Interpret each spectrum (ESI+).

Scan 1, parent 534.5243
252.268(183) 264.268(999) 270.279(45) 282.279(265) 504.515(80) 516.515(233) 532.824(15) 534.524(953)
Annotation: Assigned ions: 516.515 C35H66NO+, 504.515 C34H66NO+, 282.279 C18H36NO+, 270.279 C17H36NO+, 264.268 C18H34N+, 252.268 C17H34N+. Composition C35H68NO2+; not identified further. Class: Sphingolipids. Retention time: 424 s.

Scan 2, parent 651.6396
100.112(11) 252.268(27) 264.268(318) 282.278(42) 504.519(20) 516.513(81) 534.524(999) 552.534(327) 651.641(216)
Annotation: Peaks explained: 552.534 C35H70NO3+, 534.524 C35H68NO2+. Lipid Cer 41:2;O2 (C41H79NO3, [M+NH4]+); chains and positions are not fixed. Retention time: 427 s.

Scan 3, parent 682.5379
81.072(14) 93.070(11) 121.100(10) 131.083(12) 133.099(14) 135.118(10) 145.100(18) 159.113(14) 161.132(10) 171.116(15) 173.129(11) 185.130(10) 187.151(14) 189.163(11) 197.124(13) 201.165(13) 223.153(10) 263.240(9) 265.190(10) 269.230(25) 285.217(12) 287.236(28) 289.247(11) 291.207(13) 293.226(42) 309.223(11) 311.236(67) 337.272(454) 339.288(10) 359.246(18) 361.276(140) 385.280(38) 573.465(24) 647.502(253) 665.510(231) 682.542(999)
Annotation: Composition C43H72NO5+; not identified further. Class: Glycerolipids. Retention time: 427 s.

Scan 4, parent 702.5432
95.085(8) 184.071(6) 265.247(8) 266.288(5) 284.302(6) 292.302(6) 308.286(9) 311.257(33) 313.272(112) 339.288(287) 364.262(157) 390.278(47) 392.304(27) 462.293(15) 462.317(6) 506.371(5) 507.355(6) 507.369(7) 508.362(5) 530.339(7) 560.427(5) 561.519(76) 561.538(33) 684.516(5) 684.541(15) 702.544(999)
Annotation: Fragment formulas: 339.288 C21H39O3+, 313.272 C19H37O3+. Ion C39H77NO7P+, likely [M+H]+ of C39H76NO7P; structure open. Class: Glycerophospholipids. Retention time: 427 s.

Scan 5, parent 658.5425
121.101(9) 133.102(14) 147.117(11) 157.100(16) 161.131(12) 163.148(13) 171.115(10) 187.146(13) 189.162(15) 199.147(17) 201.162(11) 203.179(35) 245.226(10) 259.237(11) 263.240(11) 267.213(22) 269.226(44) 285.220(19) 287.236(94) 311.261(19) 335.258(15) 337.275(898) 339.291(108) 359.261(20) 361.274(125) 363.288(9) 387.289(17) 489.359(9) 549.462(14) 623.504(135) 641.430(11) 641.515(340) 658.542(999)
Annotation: Fragments: 641.515 C41H69O5+, 623.504 C41H67O4+, 361.274 C23H37O3+, 337.275 C21H37O3+. DG 18:2_20:4, C41H68O5, [M+NH4]+; diacylglycerol by its class-specific fragments. Retention time: 429 s.

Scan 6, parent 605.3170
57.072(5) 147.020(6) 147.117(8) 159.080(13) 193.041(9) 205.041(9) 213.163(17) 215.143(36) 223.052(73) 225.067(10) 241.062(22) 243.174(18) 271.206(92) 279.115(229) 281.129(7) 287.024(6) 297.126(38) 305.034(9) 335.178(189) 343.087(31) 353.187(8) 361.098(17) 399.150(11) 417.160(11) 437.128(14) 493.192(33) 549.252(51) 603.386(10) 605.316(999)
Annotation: Level 3: C33H50O6P2 | [M+H]+ | Bis (2,4-di-tert-butylphenyl) pentaerythritol diphosphite or isomer | CC(C)(C)c1ccc(OP2OCC3(CO2)COP(Oc2ccc(C(C)(C)C)cc2C(C)(C)C)OC3)c(C(C)(C)C)c1. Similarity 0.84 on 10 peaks. Retention time: 432 s.

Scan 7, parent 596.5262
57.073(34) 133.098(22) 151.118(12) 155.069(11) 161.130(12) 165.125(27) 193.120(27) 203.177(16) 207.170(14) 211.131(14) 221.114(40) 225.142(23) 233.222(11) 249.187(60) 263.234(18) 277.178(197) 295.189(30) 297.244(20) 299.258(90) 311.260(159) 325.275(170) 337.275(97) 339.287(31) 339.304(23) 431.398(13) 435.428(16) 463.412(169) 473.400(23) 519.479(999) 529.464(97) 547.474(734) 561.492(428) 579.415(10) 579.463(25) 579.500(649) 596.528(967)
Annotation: Main product ions: 579.500 C36H67O5+, 547.474 C35H63O4+, 519.479 C34H63O3+, 277.178 C17H25O3+. Ion C36H70NO5+, likely [M+NH4]+ of C36H66O5; structure open. Class: Glycerolipids. Retention time: 434 s.

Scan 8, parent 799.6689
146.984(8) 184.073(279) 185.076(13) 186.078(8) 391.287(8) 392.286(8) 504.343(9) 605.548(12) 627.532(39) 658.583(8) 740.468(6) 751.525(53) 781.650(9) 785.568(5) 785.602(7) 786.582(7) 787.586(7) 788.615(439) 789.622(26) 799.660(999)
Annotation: Level 3: SM 41:2;O2 | C46H91N2O6P | [M+H]+. Retention time: 440 s.

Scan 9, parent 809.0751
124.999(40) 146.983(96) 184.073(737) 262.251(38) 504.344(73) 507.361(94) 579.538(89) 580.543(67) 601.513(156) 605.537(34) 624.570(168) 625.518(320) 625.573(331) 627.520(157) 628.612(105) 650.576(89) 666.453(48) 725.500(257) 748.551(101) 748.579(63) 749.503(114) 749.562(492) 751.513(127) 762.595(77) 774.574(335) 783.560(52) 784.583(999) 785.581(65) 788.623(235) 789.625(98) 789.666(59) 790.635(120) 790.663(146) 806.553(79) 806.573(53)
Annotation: No confident match or formula. Retention time: 440 s.

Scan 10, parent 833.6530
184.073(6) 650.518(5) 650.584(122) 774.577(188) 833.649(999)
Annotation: Lipid SM 42:3;O2 (C47H91N2O6P, [M+Na]+); chains and positions are not fixed. Retention time: 441 s.

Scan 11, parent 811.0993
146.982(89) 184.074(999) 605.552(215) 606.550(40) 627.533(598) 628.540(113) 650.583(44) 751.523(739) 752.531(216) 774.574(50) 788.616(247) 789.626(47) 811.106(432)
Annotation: No annotation. Retention time: 443 s.

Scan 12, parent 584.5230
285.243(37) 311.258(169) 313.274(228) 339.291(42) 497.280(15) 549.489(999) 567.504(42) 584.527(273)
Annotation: [M+NH4]+ of DG 16:0_16:1, C35H66O5 (rule-based lipid annotation). Retention time: 449 s.

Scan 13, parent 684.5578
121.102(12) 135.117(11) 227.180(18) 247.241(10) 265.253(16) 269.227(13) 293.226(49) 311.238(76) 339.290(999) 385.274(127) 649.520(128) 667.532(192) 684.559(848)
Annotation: Level 3: DG 18:1_22:6 | C43H70O5 | [M+NH4]+. Retention time: 449 s.

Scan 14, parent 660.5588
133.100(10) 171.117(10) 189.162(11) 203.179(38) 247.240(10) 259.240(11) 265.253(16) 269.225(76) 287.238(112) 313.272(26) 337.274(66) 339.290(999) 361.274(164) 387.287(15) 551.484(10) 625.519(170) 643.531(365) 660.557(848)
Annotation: Fragment formulas: 643.531 C41H71O5+, 339.290 C21H39O3+. diacylglycerol; DG 18:1_20:4; C41H70O5; [M+NH4]+. Retention time: 455 s.

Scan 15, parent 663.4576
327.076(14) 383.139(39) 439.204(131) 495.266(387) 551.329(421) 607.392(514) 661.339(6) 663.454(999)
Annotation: Putatively Tris(2,4-di-tert-butylphenyl)phosphate (C42H63O4P, [M+H]+): CC(C)(C)c1ccc(OP(=O)(Oc2ccc(C(C)(C)C)cc2C(C)(C)C)Oc2ccc(C(C)(C)C)cc2C(C)(C)C)c(C(C)(C)C)c1. Belongs to Organic phosphoric acids and derivatives. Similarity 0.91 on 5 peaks. Retention time: 456 s.

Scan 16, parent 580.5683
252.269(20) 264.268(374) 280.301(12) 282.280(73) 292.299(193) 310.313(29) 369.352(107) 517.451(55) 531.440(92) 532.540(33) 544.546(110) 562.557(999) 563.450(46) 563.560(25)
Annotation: Level 3: Cer 37:1;O2 | C37H73NO3 | [M+H]+. Retention time: 458 s.

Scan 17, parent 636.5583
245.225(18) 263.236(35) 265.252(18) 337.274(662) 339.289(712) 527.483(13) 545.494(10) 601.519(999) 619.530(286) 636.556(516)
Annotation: Level 3: DG 18:1_18:2 | C39H70O5 | [M+NH4]+. Retention time: 458 s.

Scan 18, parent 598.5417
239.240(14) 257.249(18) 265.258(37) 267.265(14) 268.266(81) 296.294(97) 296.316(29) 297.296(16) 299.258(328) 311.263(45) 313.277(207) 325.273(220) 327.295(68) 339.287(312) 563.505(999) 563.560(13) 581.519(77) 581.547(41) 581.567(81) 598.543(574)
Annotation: Composition C36H72NO5+; not identified further. Class: Glycerolipids. Retention time: 460 s.

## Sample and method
Species: Rattus norvegicus
Sex: Female
Material: plasma
Strain: high responder to training (HRT)
Treatment: 8 weeks exercise training
Method: RP LC-QTOF
Time: 106 week of age
Project: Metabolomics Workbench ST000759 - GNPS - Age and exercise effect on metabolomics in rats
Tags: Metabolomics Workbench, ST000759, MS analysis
